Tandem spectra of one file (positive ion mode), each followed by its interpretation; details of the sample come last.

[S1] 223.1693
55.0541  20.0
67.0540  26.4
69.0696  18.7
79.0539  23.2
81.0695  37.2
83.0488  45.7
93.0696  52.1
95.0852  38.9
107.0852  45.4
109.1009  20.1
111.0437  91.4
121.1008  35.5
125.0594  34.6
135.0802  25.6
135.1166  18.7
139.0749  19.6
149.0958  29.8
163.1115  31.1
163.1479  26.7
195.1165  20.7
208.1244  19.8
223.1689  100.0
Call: Ion formula C14H23O2+; adduct and structure open. Eluted at 10.0 min.
Peak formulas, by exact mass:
55.0541 C4H7+
67.0540 C5H7+
69.0696 C5H9+
79.0539 C6H7+
81.0695 C6H9+
83.0488 C5H7O+
93.0696 C7H9+
95.0852 C7H11+
107.0852 C8H11+
109.1009 C8H13+
111.0437 C6H7O2+
121.1008 C9H13+
125.0594 C7H9O2+
135.0802 C9H11O+
135.1166 C10H15+
139.0749 C8H11O2+
149.0958 C10H13O+
163.1115 C11H15O+
163.1479 C12H19+
223.1689 precursor

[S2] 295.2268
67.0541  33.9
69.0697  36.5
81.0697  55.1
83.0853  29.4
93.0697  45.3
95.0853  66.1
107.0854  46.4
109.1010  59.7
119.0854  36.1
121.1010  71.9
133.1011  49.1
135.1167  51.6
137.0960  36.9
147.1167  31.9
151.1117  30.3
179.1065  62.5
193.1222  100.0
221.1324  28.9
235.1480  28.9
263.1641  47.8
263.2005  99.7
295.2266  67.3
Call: Ion formula C18H31O3+; adduct and structure open. Eluted at 10.1 min.
Peak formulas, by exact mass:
67.0541 C5H7+
69.0697 C5H9+
81.0697 C6H9+
83.0853 C6H11+
93.0697 C7H9+
95.0853 C7H11+
107.0854 C8H11+
109.1010 C8H13+
119.0854 C9H11+
121.1010 C9H13+
133.1011 C10H13+
135.1167 C10H15+
137.0960 C9H13O+
147.1167 C11H15+
151.1117 C10H15O+
179.1065 C11H15O2+
193.1222 C12H17O2+
263.2005 C17H27O2+
295.2266 precursor

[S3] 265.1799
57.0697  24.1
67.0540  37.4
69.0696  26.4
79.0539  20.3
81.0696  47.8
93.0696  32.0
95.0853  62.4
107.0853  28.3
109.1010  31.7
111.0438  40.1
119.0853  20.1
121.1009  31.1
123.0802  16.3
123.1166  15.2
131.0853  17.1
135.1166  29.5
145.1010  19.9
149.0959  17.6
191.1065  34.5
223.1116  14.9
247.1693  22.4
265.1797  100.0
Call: Ion formula C16H25O3+; adduct and structure open. Eluted at 10.0 min.
Peak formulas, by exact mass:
57.0697 C4H9+
67.0540 C5H7+
69.0696 C5H9+
79.0539 C6H7+
81.0696 C6H9+
93.0696 C7H9+
95.0853 C7H11+
107.0853 C8H11+
109.1010 C8H13+
111.0438 C6H7O2+
119.0853 C9H11+
121.1009 C9H13+
123.0802 C8H11O+
123.1166 C9H15+
131.0853 C10H11+
135.1166 C10H15+
145.1010 C11H13+
149.0959 C10H13O+
191.1065 C12H15O2+
247.1693 C16H23O2+
265.1797 precursor

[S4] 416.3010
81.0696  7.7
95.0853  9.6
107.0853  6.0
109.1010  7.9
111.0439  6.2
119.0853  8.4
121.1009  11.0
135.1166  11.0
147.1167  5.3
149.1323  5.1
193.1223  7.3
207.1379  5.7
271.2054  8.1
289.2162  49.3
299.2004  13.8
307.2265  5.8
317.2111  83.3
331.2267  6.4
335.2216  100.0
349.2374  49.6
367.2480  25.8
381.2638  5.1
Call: Likely formula C22H38O6 ([M+NH4]+, ion C22H42NO6+). Eluted at 10.1 min.
Peak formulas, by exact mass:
81.0696 C6H9+
95.0853 C7H11+
107.0853 C8H11+
109.1010 C8H13+
111.0439 C6H7O2+
119.0853 C9H11+
121.1009 C9H13+
135.1166 C10H15+
147.1167 C11H15+
149.1323 C11H17+
193.1223 C12H17O2+
207.1379 C13H19O2+
271.2054 C19H27O+
289.2162 C19H29O2+
299.2004 C20H27O2+
307.2265 C19H31O3+
317.2111 C20H29O3+
331.2267 C21H31O3+
335.2216 C20H31O4+
349.2374 C21H33O4+
367.2480 C21H35O5+
381.2638 C22H37O5+

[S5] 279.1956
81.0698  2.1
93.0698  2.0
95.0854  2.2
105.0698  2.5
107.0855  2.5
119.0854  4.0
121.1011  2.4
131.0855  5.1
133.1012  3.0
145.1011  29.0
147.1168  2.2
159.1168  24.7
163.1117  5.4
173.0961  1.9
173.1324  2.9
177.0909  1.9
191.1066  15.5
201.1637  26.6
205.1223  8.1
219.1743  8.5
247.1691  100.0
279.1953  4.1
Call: Ion formula C17H27O3+; adduct and structure open. Eluted at 10.1 min.
Peak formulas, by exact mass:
119.0854 C9H11+
131.0855 C10H11+
145.1011 C11H13+
159.1168 C12H15+
163.1117 C11H15O+
191.1066 C12H15O2+
201.1637 C15H21+
205.1223 C13H17O2+
219.1743 C15H23O+
247.1691 C16H23O2+
279.1953 precursor

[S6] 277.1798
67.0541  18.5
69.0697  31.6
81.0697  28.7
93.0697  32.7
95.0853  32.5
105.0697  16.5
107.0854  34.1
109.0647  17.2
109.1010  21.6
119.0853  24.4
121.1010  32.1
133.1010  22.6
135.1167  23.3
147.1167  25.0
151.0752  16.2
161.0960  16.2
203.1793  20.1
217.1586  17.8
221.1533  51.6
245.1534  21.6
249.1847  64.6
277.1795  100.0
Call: Ion formula C17H25O3+; adduct and structure open. Eluted at 10.1 min.
Peak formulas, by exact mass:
67.0541 C5H7+
69.0697 C5H9+
81.0697 C6H9+
93.0697 C7H9+
95.0853 C7H11+
105.0697 C8H9+
107.0854 C8H11+
109.0647 C7H9O+
109.1010 C8H13+
119.0853 C9H11+
121.1010 C9H13+
133.1010 C10H13+
135.1167 C10H15+
147.1167 C11H15+
151.0752 C9H11O2+
161.0960 C11H13O+
203.1793 C15H23+
217.1586 C15H21O+
221.1533 C14H21O2+
245.1534 C16H21O2+
249.1847 C16H25O2+
277.1795 precursor

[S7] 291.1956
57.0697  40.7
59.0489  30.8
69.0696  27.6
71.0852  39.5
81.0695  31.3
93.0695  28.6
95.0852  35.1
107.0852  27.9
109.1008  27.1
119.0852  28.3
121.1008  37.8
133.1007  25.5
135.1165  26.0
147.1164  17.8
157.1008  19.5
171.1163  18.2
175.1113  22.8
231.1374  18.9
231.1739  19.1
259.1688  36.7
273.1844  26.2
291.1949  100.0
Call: Ion formula C18H27O3+; adduct and structure open. Eluted at 10.0 min.
Peak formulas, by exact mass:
57.0697 C4H9+
59.0489 C3H7O+
69.0696 C5H9+
71.0852 C5H11+
81.0695 C6H9+
93.0695 C7H9+
95.0852 C7H11+
107.0852 C8H11+
109.1008 C8H13+
119.0852 C9H11+
121.1008 C9H13+
133.1007 C10H13+
135.1165 C10H15+
147.1164 C11H15+
157.1008 C12H13+
171.1163 C13H15+
175.1113 C12H15O+
231.1374 C15H19O2+
231.1739 C16H23O+
259.1688 C17H23O2+
273.1844 C18H25O2+
291.1949 precursor

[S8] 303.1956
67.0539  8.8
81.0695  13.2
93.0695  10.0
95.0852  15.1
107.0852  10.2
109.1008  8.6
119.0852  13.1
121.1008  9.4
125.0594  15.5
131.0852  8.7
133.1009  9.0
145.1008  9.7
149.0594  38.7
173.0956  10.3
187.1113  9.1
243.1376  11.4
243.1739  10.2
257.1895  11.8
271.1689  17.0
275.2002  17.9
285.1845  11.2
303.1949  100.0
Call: Ion formula C19H27O3+; adduct and structure open. Eluted at 10.0 min.
Peak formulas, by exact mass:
67.0539 C5H7+
81.0695 C6H9+
93.0695 C7H9+
95.0852 C7H11+
107.0852 C8H11+
109.1008 C8H13+
119.0852 C9H11+
121.1008 C9H13+
125.0594 C7H9O2+
131.0852 C10H11+
133.1009 C10H13+
145.1008 C11H13+
149.0594 C9H9O2+
173.0956 C12H13O+
187.1113 C13H15O+
243.1376 C16H19O2+
243.1739 C17H23O+
257.1895 C18H25O+
271.1689 C18H23O2+
275.2002 C18H27O2+
285.1845 C19H25O2+
303.1949 precursor

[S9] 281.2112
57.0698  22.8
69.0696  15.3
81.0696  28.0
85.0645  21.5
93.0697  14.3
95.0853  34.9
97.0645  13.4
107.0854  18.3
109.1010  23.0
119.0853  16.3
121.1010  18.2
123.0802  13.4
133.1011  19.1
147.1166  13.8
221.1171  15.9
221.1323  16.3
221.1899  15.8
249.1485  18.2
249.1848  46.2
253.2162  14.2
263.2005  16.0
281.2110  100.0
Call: Ion formula C17H29O3+; adduct and structure open. Eluted at 10.0 min.
Peak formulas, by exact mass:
57.0698 C4H9+
69.0696 C5H9+
81.0696 C6H9+
85.0645 C5H9O+
93.0697 C7H9+
95.0853 C7H11+
97.0645 C6H9O+
107.0854 C8H11+
109.1010 C8H13+
119.0853 C9H11+
121.1010 C9H13+
123.0802 C8H11O+
133.1011 C10H13+
147.1166 C11H15+
221.1899 C15H25O+
249.1848 C16H25O2+
253.2162 C16H29O2+
263.2005 C17H27O2+
281.2110 precursor

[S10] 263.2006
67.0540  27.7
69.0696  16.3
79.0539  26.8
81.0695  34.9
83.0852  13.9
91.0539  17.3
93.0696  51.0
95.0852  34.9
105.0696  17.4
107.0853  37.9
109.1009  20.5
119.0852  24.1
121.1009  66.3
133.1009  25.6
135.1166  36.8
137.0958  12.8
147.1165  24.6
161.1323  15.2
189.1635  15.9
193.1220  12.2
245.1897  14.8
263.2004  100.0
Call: Ion formula C17H27O2+; adduct and structure open. Eluted at 10.1 min.
Peak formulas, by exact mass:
67.0540 C5H7+
69.0696 C5H9+
79.0539 C6H7+
81.0695 C6H9+
83.0852 C6H11+
91.0539 C7H7+
93.0696 C7H9+
95.0852 C7H11+
105.0696 C8H9+
107.0853 C8H11+
109.1009 C8H13+
119.0852 C9H11+
121.1009 C9H13+
133.1009 C10H13+
135.1166 C10H15+
137.0958 C9H13O+
147.1165 C11H15+
161.1323 C12H17+
189.1635 C14H21+
193.1220 C12H17O2+
245.1897 C17H25O+
263.2004 precursor

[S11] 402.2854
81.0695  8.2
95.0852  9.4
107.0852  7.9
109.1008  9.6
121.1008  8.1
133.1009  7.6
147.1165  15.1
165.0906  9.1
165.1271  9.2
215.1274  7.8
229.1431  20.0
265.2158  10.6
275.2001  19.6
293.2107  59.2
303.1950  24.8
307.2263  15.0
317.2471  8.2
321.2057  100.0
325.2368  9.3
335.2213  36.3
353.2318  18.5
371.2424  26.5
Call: Likely formula C21H36O6 ([M+NH4]+, ion C21H40NO6+). Eluted at 10.1 min.
Peak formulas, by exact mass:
81.0695 C6H9+
95.0852 C7H11+
107.0852 C8H11+
109.1008 C8H13+
121.1008 C9H13+
133.1009 C10H13+
147.1165 C11H15+
165.0906 C10H13O2+
165.1271 C11H17O+
215.1274 C11H19O4+
229.1431 C12H21O4+
265.2158 C17H29O2+
275.2001 C18H27O2+
293.2107 C18H29O3+
303.1950 C19H27O3+
307.2263 C19H31O3+
321.2057 C19H29O4+
325.2368 C19H33O4+
335.2213 C20H31O4+
353.2318 C20H33O5+
371.2424 C20H35O6+

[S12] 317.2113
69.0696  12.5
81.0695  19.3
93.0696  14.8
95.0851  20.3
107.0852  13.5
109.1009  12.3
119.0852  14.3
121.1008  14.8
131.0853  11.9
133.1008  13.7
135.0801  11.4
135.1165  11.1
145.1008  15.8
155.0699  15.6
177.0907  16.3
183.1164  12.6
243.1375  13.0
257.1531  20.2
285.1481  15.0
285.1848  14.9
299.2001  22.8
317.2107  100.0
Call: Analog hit: 7-hydroxy-10-(hydroxymethyl)-4,8,11,15-tetramethylbicyclo[11.2.0]pentadeca-4,8,14-trien-6-one | CC1=CC(=O)C(O)C(C)=CC(CO)C(C)CC2C=C(C)C2CC1 | [M+H-H2O]+ | delta +15.9949 | +O. Ion formula C20H29O3+. Treat the relationship as a lead only. Eluted at 10.1 min.
Peak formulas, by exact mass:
69.0696 C5H9+
81.0695 C6H9+
93.0696 C7H9+
95.0851 C7H11+
107.0852 C8H11+
109.1009 C8H13+
119.0852 C9H11+
121.1008 C9H13+
131.0853 C10H11+
133.1008 C10H13+
135.0801 C9H11O+
135.1165 C10H15+
145.1008 C11H13+
177.0907 C11H13O2+
243.1375 C16H19O2+
257.1531 C17H21O2+
299.2001 C20H27O2+
317.2107 precursor

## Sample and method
MS platform: Orbitrap Fusion Lumos
Study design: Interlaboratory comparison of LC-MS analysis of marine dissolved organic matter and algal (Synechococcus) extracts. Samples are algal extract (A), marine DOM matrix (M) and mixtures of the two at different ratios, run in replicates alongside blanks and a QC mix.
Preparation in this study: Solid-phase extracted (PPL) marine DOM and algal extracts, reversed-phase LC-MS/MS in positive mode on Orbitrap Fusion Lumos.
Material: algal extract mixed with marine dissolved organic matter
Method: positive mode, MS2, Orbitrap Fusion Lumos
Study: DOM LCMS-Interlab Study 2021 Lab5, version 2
